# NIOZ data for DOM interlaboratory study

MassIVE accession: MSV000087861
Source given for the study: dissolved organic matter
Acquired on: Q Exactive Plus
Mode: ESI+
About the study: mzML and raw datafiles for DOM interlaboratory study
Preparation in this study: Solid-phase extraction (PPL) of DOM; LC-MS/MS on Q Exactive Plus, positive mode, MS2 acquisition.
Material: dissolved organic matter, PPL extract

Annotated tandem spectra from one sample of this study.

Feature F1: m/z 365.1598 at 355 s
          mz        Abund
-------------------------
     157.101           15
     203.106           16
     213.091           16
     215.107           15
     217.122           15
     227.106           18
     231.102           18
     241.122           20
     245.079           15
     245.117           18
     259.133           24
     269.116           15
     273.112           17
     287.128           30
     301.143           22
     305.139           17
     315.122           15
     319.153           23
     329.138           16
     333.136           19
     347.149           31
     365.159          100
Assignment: Likely formula C19H24O7 ([M+H]+, ion C19H25O7+).
Annotated peaks: 157.101 = C12H13+; 203.106 = C13H15O2+; 213.091 = C14H13O2+; 215.107 = C14H15O2+; 227.106 = C15H15O2+; 231.102 = C14H15O3+; 241.122 = C16H17O2+; 259.133 = C16H19O3+; 273.112 = C16H17O4+ (C3H8O3 lost); 305.139 = C17H21O5+ (C2H4O2 lost); 347.149 = C19H23O6+ (H2O lost); 365.159 = C19H25O7+ (precursor)

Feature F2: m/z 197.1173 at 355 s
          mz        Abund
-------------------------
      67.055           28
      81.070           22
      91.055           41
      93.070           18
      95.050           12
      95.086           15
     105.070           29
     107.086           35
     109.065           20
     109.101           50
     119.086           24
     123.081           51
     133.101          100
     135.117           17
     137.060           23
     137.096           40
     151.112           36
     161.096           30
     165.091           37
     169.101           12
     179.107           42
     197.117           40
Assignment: The ion is C11H17O3+.
Annotated peaks: 67.055 = C5H7+; 81.070 = C6H9+; 91.055 = C7H7+; 93.070 = C7H9+; 95.050 = C6H7O+; 95.086 = C7H11+; 105.070 = C8H9+ (C3H8O3 lost); 107.086 = C8H11+ (C3H6O3 lost); 109.065 = C7H9O+ (C4H8O2 lost); 109.101 = C8H13+ (C3H4O3 lost); 119.086 = C9H11+ (C2H6O3 lost); 123.081 = C8H11O+ (C3H6O2 lost); 133.101 = C10H13+ (CH2O2 + H2O lost); 135.117 = C10H15+ (CH2O3 lost); 137.060 = C8H9O2+ (C3H8O lost); 137.096 = C9H13O+ (C2H4O2 lost); 151.112 = C10H15O+ (CH2O2 lost); 161.096 = C11H13O+ (2 H2O lost); 165.091 = C10H13O2+ (CH4O lost); 179.107 = C11H15O2+ (H2O lost); 197.117 = C11H17O3+ (precursor)
Candidates for C11H16O3 [M+H]+, with the chance of each: Loliolide, CC1(C)CC(O)CC2(C)OC(=O)C=C12, p=13%; 1-oxacyclododec-9-ene-2,12-dione, O=C1CC=CCCCCCCC(=O)O1, p=4%; not listed, p=83%

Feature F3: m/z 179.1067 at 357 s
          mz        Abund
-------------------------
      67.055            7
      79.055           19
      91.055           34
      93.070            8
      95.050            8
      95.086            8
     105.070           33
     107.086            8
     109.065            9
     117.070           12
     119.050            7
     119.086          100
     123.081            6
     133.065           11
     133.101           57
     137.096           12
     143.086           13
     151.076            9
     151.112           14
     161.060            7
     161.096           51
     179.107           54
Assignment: The ion is C11H15O2+.
Annotated peaks: 67.055 = C5H7+; 79.055 = C6H7+; 91.055 = C7H7+ (C4H8O2 lost); 93.070 = C7H9+ (C4H6O2 lost); 95.050 = C6H7O+ (C5H8O lost); 95.086 = C7H11+ (C4H4O2 lost); 105.070 = C8H9+ (C3H6O2 lost); 107.086 = C8H11+ (C3H4O2 lost); 109.065 = C7H9O+ (C4H6O lost); 117.070 = C9H9+ (C2H6O2 lost); 119.050 = C8H7O+ (C3H8O lost); 119.086 = C9H11+ (C2H4O2 lost); 123.081 = C8H11O+ (C3H4O lost); 133.065 = C9H9O+ (C2H6O lost); 133.101 = C10H13+ (CH2O2 lost); 137.096 = C9H13O+ (C2H2O lost); 143.086 = C11H11+ (2 H2O lost); 151.076 = C9H11O2+ (C2H4 lost); 151.112 = C10H15O+ (CO lost); 161.096 = C11H13O+ (H2O lost); 179.107 = C11H15O2+ (precursor)

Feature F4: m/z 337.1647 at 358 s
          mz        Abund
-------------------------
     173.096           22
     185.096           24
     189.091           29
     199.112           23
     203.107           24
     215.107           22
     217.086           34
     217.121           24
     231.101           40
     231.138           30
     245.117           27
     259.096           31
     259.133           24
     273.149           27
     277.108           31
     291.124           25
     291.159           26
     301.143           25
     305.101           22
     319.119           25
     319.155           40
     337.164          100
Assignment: Likely formula C18H24O6 ([M+H]+, ion C18H25O6+).
Annotated peaks: 173.096 = C12H13O+; 185.096 = C13H13O+; 189.091 = C12H13O2+; 199.112 = C14H15O+; 203.107 = C13H15O2+; 215.107 = C14H15O2+; 217.086 = C13H13O3+; 231.101 = C14H15O3+; 231.138 = C15H19O2+; 259.096 = C15H15O4+ (C3H10O2 lost); 259.133 = C16H19O3+ (C2H6O3 lost); 273.149 = C17H21O3+ (CH2O2 + H2O lost); 277.108 = C15H17O5+ (C3H8O lost); 291.124 = C16H19O5+ (C2H6O lost); 291.159 = C17H23O4+ (CH2O2 lost); 319.155 = C18H23O5+ (H2O lost); 337.164 = C18H25O6+ (precursor)

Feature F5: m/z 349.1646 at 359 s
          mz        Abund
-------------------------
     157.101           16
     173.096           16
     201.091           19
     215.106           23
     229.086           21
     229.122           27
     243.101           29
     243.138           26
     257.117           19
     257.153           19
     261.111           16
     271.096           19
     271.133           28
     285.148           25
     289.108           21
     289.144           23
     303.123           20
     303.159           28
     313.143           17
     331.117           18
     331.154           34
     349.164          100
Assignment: The ion is C19H25O6+.
Annotated peaks: 157.101 = C12H13+; 173.096 = C12H13O+; 201.091 = C13H13O2+; 215.106 = C14H15O2+; 229.086 = C14H13O3+; 229.122 = C15H17O2+; 243.138 = C16H19O2+; 257.117 = C16H17O3+ (C3H8O3 lost); 271.096 = C16H15O4+ (C3H10O2 lost); 271.133 = C17H19O3+ (C2H6O3 lost); 289.108 = C16H17O5+ (C3H8O lost); 289.144 = C17H21O4+ (C2H4O2 lost); 303.123 = C17H19O5+ (C2H6O lost); 303.159 = C18H23O4+ (CH2O2 lost); 331.154 = C19H23O5+ (H2O lost); 349.164 = C19H25O6+ (precursor)

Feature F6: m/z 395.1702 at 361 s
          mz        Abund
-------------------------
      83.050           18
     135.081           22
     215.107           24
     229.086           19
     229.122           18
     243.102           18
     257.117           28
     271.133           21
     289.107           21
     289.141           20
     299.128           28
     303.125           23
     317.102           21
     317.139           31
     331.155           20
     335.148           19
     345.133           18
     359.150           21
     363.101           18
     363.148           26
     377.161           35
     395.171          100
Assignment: Likely formula C20H26O8 ([M+H]+, ion C20H27O8+).
Annotated peaks: 83.050 = C5H7O+; 135.081 = C9H11O+; 215.107 = C14H15O2+; 229.086 = C14H13O3+; 229.122 = C15H17O2+; 243.102 = C15H15O3+; 257.117 = C16H17O3+; 289.107 = C16H17O5+; 299.128 = C18H19O4+ (C2H8O4 lost); 317.139 = C18H21O5+ (C2H6O3 lost); 331.155 = C19H23O5+ (CH2O2 + H2O lost); 345.133 = C19H21O6+ (CH6O2 lost); 359.150 = C20H23O6+ (2 H2O lost); 377.161 = C20H25O7+ (H2O lost); 395.171 = C20H27O8+ (precursor)

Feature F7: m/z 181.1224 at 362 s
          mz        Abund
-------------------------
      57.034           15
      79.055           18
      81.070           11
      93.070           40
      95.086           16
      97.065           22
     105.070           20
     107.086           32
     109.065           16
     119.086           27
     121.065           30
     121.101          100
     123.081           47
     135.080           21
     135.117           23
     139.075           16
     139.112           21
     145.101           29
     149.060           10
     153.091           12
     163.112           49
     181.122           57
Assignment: The ion is C11H17O2+.
Annotated peaks: 57.034 = C3H5O+; 79.055 = C6H7+; 81.070 = C6H9+; 93.070 = C7H9+ (C4H8O2 lost); 95.086 = C7H11+ (C4H6O2 lost); 97.065 = C6H9O+ (C5H8O lost); 105.070 = C8H9+ (C3H8O2 lost); 107.086 = C8H11+ (C3H6O2 lost); 109.065 = C7H9O+ (C4H8O lost); 119.086 = C9H11+ (C2H6O2 lost); 121.065 = C8H9O+ (C3H8O lost); 121.101 = C9H13+ (C2H4O2 lost); 123.081 = C8H11O+ (C3H6O lost); 135.080 = C9H11O+ (C2H6O lost); 135.117 = C10H15+ (CH2O2 lost); 139.075 = C8H11O2+ (C3H6 lost); 139.112 = C9H15O+ (C2H2O lost); 145.101 = C11H13+ (2 H2O lost); 153.091 = C9H13O2+ (C2H4 lost); 163.112 = C11H15O+ (H2O lost); 181.122 = C11H17O2+ (precursor)

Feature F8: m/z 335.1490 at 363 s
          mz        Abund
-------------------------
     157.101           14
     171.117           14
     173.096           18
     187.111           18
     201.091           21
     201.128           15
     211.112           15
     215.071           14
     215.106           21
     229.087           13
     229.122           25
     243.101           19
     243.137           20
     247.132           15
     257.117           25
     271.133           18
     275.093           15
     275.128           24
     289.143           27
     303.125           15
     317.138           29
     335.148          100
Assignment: The ion is C18H23O6+.
Annotated peaks: 157.101 = C12H13+; 171.117 = C13H15+; 173.096 = C12H13O+; 187.111 = C13H15O+; 201.091 = C13H13O2+; 201.128 = C14H17O+; 211.112 = C15H15O+; 215.071 = C13H11O3+; 215.106 = C14H15O2+; 229.087 = C14H13O3+; 229.122 = C15H17O2+; 257.117 = C16H17O3+ (C2H6O3 lost); 275.093 = C15H15O5+ (C3H8O lost); 275.128 = C16H19O4+ (C2H4O2 lost); 317.138 = C18H21O5+ (H2O lost); 335.148 = C18H23O6+ (precursor)

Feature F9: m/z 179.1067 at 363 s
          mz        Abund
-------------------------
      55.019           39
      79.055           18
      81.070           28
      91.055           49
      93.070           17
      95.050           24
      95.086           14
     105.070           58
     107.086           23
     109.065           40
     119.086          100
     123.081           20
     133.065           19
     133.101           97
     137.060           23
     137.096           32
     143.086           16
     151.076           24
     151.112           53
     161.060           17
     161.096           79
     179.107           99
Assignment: The ion is C11H15O2+.
Annotated peaks: 55.019 = C3H3O+; 79.055 = C6H7+; 81.070 = C6H9+ (C5H6O2 lost); 91.055 = C7H7+ (C4H8O2 lost); 93.070 = C7H9+ (C4H6O2 lost); 95.050 = C6H7O+ (C5H8O lost); 95.086 = C7H11+ (C4H4O2 lost); 105.070 = C8H9+ (C3H6O2 lost); 107.086 = C8H11+ (C3H4O2 lost); 109.065 = C7H9O+ (C4H6O lost); 119.086 = C9H11+ (C2H4O2 lost); 123.081 = C8H11O+ (C3H4O lost); 133.065 = C9H9O+ (C2H6O lost); 133.101 = C10H13+ (CH2O2 lost); 137.060 = C8H9O2+ (C3H6 lost); 137.096 = C9H13O+ (C2H2O lost); 143.086 = C11H11+ (2 H2O lost); 151.076 = C9H11O2+ (C2H4 lost); 151.112 = C10H15O+ (CO lost); 161.096 = C11H13O+ (H2O lost); 179.107 = C11H15O2+ (precursor)

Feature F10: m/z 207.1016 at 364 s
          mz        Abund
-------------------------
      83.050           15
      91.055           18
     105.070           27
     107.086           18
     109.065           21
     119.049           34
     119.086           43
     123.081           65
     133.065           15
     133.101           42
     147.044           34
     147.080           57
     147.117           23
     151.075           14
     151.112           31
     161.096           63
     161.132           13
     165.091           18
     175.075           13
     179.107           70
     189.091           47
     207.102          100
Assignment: The ion is C12H15O3+.
Annotated peaks: 83.050 = C5H7O+; 91.055 = C7H7+; 105.070 = C8H9+; 107.086 = C8H11+; 109.065 = C7H9O+ (C5H6O2 lost); 119.049 = C8H7O+ (C4H8O2 lost); 119.086 = C9H11+ (C3H4O3 lost); 123.081 = C8H11O+ (C4H4O2 lost); 133.065 = C9H9O+ (C3H6O2 lost); 133.101 = C10H13+ (C2H2O3 lost); 147.044 = C9H7O2+ (C3H8O lost); 147.080 = C10H11O+ (C2H4O2 lost); 151.075 = C9H11O2+ (C3H4O lost); 151.112 = C10H15O+ (C2O2 lost); 161.096 = C11H13O+ (CH2O2 lost); 165.091 = C10H13O2+ (C2H2O lost); 175.075 = C11H11O2+ (CH4O lost); 179.107 = C11H15O2+ (CO lost); 189.091 = C12H13O2+ (H2O lost); 207.102 = C12H15O3+ (precursor)

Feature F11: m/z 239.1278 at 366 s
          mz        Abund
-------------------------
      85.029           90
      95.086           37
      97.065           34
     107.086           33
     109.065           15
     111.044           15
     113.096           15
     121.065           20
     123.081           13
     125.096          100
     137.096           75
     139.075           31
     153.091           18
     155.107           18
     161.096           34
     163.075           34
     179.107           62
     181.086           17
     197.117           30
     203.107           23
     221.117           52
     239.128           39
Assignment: Likely formula C13H18O4 ([M+H]+, ion C13H19O4+).
Annotated peaks: 85.029 = C4H5O2+; 95.086 = C7H11+; 97.065 = C6H9O+; 107.086 = C8H11+; 109.065 = C7H9O+; 111.044 = C6H7O2+; 113.096 = C7H13O+; 121.065 = C8H9O+; 123.081 = C8H11O+; 125.096 = C8H13O+; 137.096 = C9H13O+; 139.075 = C8H11O2+; 153.091 = C9H13O2+ (C4H6O2 lost); 155.107 = C9H15O2+ (C4H4O2 lost); 161.096 = C11H13O+ (C2H6O3 lost); 163.075 = C10H11O2+ (C3H8O2 lost); 179.107 = C11H15O2+ (C2H4O2 lost); 181.086 = C10H13O3+ (C3H6O lost); 197.117 = C11H17O3+ (C2H2O lost); 203.107 = C13H15O2+ (2 H2O lost); 221.117 = C13H17O3+ (H2O lost); 239.128 = C13H19O4+ (precursor)

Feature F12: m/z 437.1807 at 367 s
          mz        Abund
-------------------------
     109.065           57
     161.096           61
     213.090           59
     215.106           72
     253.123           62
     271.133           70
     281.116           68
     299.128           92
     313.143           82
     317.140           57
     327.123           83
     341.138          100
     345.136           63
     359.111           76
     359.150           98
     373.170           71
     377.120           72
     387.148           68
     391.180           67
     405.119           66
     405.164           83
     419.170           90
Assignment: The ion is C22H29O9+.
Annotated peaks: 109.065 = C7H9O+; 161.096 = C11H13O+; 215.106 = C14H15O2+; 253.123 = C17H17O2+; 271.133 = C17H19O3+; 299.128 = C18H19O4+; 317.140 = C18H21O5+; 327.123 = C19H19O5+; 341.138 = C20H21O5+ (C2H8O4 lost); 359.150 = C20H23O6+ (C2H6O3 lost)

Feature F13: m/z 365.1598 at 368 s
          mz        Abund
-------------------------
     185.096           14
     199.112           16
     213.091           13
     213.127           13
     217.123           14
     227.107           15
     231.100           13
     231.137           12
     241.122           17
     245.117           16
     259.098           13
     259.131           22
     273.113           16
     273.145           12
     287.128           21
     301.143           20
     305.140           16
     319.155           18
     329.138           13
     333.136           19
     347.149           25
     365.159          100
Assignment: Likely formula C19H24O7 ([M+H]+, ion C19H25O7+).
Annotated peaks: 185.096 = C13H13O+; 199.112 = C14H15O+; 213.091 = C14H13O2+; 213.127 = C15H17O+; 217.123 = C14H17O2+; 227.107 = C15H15O2+; 241.122 = C16H17O2+; 273.113 = C16H17O4+ (C3H8O3 lost); 287.128 = C17H19O4+ (C2H6O3 lost); 301.143 = C18H21O4+ (CH2O2 + H2O lost); 305.140 = C17H21O5+ (C2H4O2 lost); 319.155 = C18H23O5+ (CH2O2 lost); 329.138 = C19H21O5+ (2 H2O lost); 347.149 = C19H23O6+ (H2O lost); 365.159 = C19H25O7+ (precursor)

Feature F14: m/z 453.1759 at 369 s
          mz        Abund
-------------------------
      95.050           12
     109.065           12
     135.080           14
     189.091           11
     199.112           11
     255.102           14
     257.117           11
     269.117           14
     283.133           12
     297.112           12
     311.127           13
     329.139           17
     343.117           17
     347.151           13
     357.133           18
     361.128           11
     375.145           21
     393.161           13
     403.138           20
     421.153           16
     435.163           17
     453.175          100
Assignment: Likely formula C22H28O10 ([M+H]+, ion C22H29O10+).
Annotated peaks: 95.050 = C6H7O+; 109.065 = C7H9O+; 135.080 = C9H11O+; 189.091 = C12H13O2+; 199.112 = C14H15O+; 255.102 = C16H15O3+; 283.133 = C18H19O3+; 329.139 = C19H21O5+; 375.145 = C20H23O7+ (C2H6O3 lost); 453.175 = C22H29O10+ (precursor)

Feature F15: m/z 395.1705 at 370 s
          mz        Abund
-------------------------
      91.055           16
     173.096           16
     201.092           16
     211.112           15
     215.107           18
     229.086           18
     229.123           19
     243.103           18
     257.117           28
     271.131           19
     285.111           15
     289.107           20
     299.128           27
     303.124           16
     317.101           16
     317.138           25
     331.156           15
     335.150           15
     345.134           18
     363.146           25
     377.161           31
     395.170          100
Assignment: Likely formula C20H26O8 ([M+H]+, ion C20H27O8+).
Annotated peaks: 91.055 = C7H7+; 173.096 = C12H13O+; 201.092 = C13H13O2+; 211.112 = C15H15O+; 215.107 = C14H15O2+; 229.086 = C14H13O3+; 229.123 = C15H17O2+; 243.103 = C15H15O3+; 289.107 = C16H17O5+; 299.128 = C18H19O4+ (C2H8O4 lost); 303.124 = C17H19O5+ (C3H8O3 lost); 317.138 = C18H21O5+ (C2H6O3 lost); 335.150 = C18H23O6+ (C2H4O2 lost); 345.134 = C19H21O6+ (CH6O2 lost); 377.161 = C20H25O7+ (H2O lost); 395.170 = C20H27O8+ (precursor)

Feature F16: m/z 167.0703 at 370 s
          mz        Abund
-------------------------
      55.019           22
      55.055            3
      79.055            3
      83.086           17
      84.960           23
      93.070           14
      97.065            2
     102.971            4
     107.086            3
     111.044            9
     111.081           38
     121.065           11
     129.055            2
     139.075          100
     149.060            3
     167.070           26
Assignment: The ion is C9H11O3+.
Annotated peaks: 55.019 = C3H3O+; 83.086 = C6H11+ (C3O3 lost); 93.070 = C7H9+ (C2H2O3 lost); 111.044 = C6H7O2+ (C3H4O lost); 111.081 = C7H11O+ (C2O2 lost); 121.065 = C8H9O+ (CH2O2 lost); 139.075 = C8H11O2+ (CO lost); 167.070 = C9H11O3+ (precursor)

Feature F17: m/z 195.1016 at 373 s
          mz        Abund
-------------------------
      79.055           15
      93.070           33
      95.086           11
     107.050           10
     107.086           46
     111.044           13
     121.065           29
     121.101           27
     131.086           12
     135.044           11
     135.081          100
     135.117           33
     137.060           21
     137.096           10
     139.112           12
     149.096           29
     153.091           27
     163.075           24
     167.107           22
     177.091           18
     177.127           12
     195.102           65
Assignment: The ion is C11H15O3+.
Annotated peaks: 79.055 = C6H7+; 93.070 = C7H9+; 95.086 = C7H11+; 107.050 = C7H7O+ (C4H8O2 lost); 107.086 = C8H11+ (C3H4O3 lost); 111.044 = C6H7O2+ (C5H8O lost); 121.065 = C8H9O+ (C3H6O2 lost); 121.101 = C9H13+ (C2H2O3 lost); 131.086 = C10H11+ (CH2O2 + H2O lost); 135.044 = C8H7O2+ (C3H8O lost); 135.081 = C9H11O+ (C2H4O2 lost); 137.060 = C8H9O2+ (C3H6O lost); 137.096 = C9H13O+ (C2H2O2 lost); 139.112 = C9H15O+ (C2O2 lost); 149.096 = C10H13O+ (CH2O2 lost); 153.091 = C9H13O2+ (C2H2O lost); 163.075 = C10H11O2+ (CH4O lost); 167.107 = C10H15O2+ (CO lost); 177.091 = C11H13O2+ (H2O lost); 195.102 = C11H15O3+ (precursor)

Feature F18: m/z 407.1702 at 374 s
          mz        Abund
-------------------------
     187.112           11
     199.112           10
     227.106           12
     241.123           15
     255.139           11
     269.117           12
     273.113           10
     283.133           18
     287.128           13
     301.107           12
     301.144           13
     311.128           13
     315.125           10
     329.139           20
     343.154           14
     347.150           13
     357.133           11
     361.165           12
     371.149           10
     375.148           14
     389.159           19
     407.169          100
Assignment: Likely formula C21H26O8 ([M+H]+, ion C21H27O8+).
Annotated peaks: 187.112 = C13H15O+; 199.112 = C14H15O+; 227.106 = C15H15O2+; 241.123 = C16H17O2+; 255.139 = C17H19O2+; 269.117 = C17H17O3+; 273.113 = C16H17O4+; 283.133 = C18H19O3+; 287.128 = C17H19O4+; 301.107 = C17H17O5+; 301.144 = C18H21O4+; 311.128 = C19H19O4+ (C2H8O4 lost); 329.139 = C19H21O5+ (C2H6O3 lost); 347.150 = C19H23O6+ (C2H4O2 lost); 357.133 = C20H21O6+ (CH6O2 lost); 361.165 = C20H25O6+ (CH2O2 lost); 371.149 = C21H23O6+ (2 H2O lost); 407.169 = C21H27O8+ (precursor)

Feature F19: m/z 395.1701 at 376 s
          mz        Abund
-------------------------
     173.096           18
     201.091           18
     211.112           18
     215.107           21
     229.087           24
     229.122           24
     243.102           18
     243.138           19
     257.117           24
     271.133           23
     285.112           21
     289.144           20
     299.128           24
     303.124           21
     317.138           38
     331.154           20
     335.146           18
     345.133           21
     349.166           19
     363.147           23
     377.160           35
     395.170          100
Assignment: Likely formula C20H26O8 ([M+H]+, ion C20H27O8+).
Annotated peaks: 173.096 = C12H13O+; 201.091 = C13H13O2+; 211.112 = C15H15O+; 215.107 = C14H15O2+; 229.087 = C14H13O3+; 243.102 = C15H15O3+; 243.138 = C16H19O2+; 271.133 = C17H19O3+; 289.144 = C17H21O4+; 303.124 = C17H19O5+ (C3H8O3 lost); 317.138 = C18H21O5+ (C2H6O3 lost); 331.154 = C19H23O5+ (CH2O2 + H2O lost); 345.133 = C19H21O6+ (CH6O2 lost); 349.166 = C19H25O6+ (CH2O2 lost); 377.160 = C20H25O7+ (H2O lost); 395.170 = C20H27O8+ (precursor)

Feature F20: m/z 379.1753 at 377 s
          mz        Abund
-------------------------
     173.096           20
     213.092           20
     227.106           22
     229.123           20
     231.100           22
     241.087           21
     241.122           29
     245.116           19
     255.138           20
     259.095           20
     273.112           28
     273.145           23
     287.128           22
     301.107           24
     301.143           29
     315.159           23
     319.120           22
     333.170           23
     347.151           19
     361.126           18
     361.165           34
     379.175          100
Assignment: Likely formula C20H26O7 ([M+H]+, ion C20H27O7+).
Annotated peaks: 173.096 = C12H13O+; 213.092 = C14H13O2+; 227.106 = C15H15O2+; 229.123 = C15H17O2+; 241.122 = C16H17O2+; 255.138 = C17H19O2+; 273.112 = C16H17O4+; 287.128 = C17H19O4+ (C3H8O3 lost); 333.170 = C19H25O5+ (CH2O2 lost); 361.165 = C20H25O6+ (H2O lost); 379.175 = C20H27O7+ (precursor)

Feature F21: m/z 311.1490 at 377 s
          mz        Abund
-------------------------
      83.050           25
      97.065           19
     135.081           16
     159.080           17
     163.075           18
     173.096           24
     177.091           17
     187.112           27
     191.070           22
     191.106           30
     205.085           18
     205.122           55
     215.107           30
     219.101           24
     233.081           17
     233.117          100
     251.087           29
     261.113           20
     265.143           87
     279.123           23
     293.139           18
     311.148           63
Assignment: Likely formula C16H22O6 ([M+H]+, ion C16H23O6+).
Annotated peaks: 83.050 = C5H7O+; 97.065 = C6H9O+; 135.081 = C9H11O+; 159.080 = C11H11O+; 163.075 = C10H11O2+; 173.096 = C12H13O+; 177.091 = C11H13O2+; 187.112 = C13H15O+; 191.070 = C11H11O3+; 191.106 = C12H15O2+; 205.122 = C13H17O2+; 215.107 = C14H15O2+ (C2H8O4 lost); 233.081 = C13H13O4+ (C3H10O2 lost); 233.117 = C14H17O3+ (C2H6O3 lost); 261.113 = C15H17O4+ (CH6O2 lost); 265.143 = C15H21O4+ (CH2O2 lost); 279.123 = C15H19O5+ (CH4O lost); 293.139 = C16H21O5+ (H2O lost); 311.148 = C16H23O6+ (precursor)

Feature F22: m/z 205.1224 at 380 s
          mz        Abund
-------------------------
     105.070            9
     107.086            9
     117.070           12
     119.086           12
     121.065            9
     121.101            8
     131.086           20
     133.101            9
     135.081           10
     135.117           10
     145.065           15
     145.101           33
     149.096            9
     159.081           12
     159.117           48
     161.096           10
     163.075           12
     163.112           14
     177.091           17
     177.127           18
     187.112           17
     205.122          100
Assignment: The ion is C13H17O2+. Possibly an in-source product of F21.
Annotated peaks: 105.070 = C8H9+; 107.086 = C8H11+ (C5H6O2 lost); 117.070 = C9H9+ (C4H8O2 lost); 119.086 = C9H11+ (C4H6O2 lost); 121.065 = C8H9O+ (C5H8O lost); 121.101 = C9H13+ (C4H4O2 lost); 131.086 = C10H11+ (C3H6O2 lost); 133.101 = C10H13+ (C3H4O2 lost); 135.081 = C9H11O+ (C4H6O lost); 135.117 = C10H15+ (C3H2O2 lost); 145.065 = C10H9O+ (C3H8O lost); 145.101 = C11H13+ (C2H4O2 lost); 149.096 = C10H13O+ (C3H4O lost); 159.081 = C11H11O+ (C2H6O lost); 159.117 = C12H15+ (CH2O2 lost); 161.096 = C11H13O+ (C2H4O lost); 163.075 = C10H11O2+ (C3H6 lost); 163.112 = C11H15O+ (C2H2O lost); 177.091 = C11H13O2+ (C2H4 lost); 177.127 = C12H17O+ (CO lost); 187.112 = C13H15O+ (H2O lost); 205.122 = C13H17O2+ (precursor)

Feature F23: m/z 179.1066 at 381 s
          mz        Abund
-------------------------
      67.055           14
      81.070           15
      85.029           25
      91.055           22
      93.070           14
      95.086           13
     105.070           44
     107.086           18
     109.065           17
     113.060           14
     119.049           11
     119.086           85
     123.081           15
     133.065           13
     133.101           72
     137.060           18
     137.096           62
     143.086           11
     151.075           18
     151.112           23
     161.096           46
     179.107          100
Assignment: The ion is C11H15O2+.
Annotated peaks: 67.055 = C5H7+; 81.070 = C6H9+ (C5H6O2 lost); 85.029 = C4H5O2+ (C7H10 lost); 91.055 = C7H7+ (C4H8O2 lost); 93.070 = C7H9+ (C4H6O2 lost); 95.086 = C7H11+ (C4H4O2 lost); 105.070 = C8H9+ (C3H6O2 lost); 107.086 = C8H11+ (C3H4O2 lost); 109.065 = C7H9O+ (C4H6O lost); 113.060 = C6H9O2+ (C5H6 lost); 119.049 = C8H7O+ (C3H8O lost); 119.086 = C9H11+ (C2H4O2 lost); 123.081 = C8H11O+ (C3H4O lost); 133.065 = C9H9O+ (C2H6O lost); 133.101 = C10H13+ (CH2O2 lost); 137.060 = C8H9O2+ (C3H6 lost); 137.096 = C9H13O+ (C2H2O lost); 143.086 = C11H11+ (2 H2O lost); 151.075 = C9H11O2+ (C2H4 lost); 151.112 = C10H15O+ (CO lost); 161.096 = C11H13O+ (H2O lost); 179.107 = C11H15O2+ (precursor)

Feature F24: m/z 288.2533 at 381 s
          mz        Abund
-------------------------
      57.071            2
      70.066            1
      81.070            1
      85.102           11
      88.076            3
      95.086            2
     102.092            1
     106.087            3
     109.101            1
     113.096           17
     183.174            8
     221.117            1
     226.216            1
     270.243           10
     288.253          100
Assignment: The ion is C16H34NO3+.
Annotated peaks: 57.071 = C4H9+; 81.070 = C6H9+; 85.102 = C6H13+; 88.076 = C4H10NO+; 95.086 = C7H11+; 106.087 = C4H12NO2+; 113.096 = C7H13O+; 183.174 = C12H23O+; 270.243 = C16H32NO2+ (H2O lost); 288.253 = C16H34NO3+ (precursor)

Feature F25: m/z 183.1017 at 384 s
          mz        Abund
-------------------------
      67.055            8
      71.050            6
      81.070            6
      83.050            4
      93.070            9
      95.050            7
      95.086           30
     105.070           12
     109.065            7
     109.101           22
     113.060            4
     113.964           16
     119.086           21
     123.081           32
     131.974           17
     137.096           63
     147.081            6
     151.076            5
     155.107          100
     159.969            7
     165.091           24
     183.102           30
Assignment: The ion is C10H15O3+.
Annotated peaks: 67.055 = C5H7+; 71.050 = C4H7O+; 81.070 = C6H9+; 83.050 = C5H7O+; 93.070 = C7H9+ (C3H6O3 lost); 95.050 = C6H7O+ (C4H8O2 lost); 95.086 = C7H11+ (C3H4O3 lost); 105.070 = C8H9+ (C2H6O3 lost); 109.065 = C7H9O+ (C3H6O2 lost); 109.101 = C8H13+ (C2H2O3 lost); 113.060 = C6H9O2+ (C4H6O lost); 119.086 = C9H11+ (CH2O2 + H2O lost); 123.081 = C8H11O+ (C2H4O2 lost); 137.096 = C9H13O+ (CH2O2 lost); 147.081 = C10H11O+ (2 H2O lost); 151.076 = C9H11O2+ (CH4O lost); 155.107 = C9H15O2+ (CO lost); 165.091 = C10H13O2+ (H2O lost); 183.102 = C10H15O3+ (precursor)
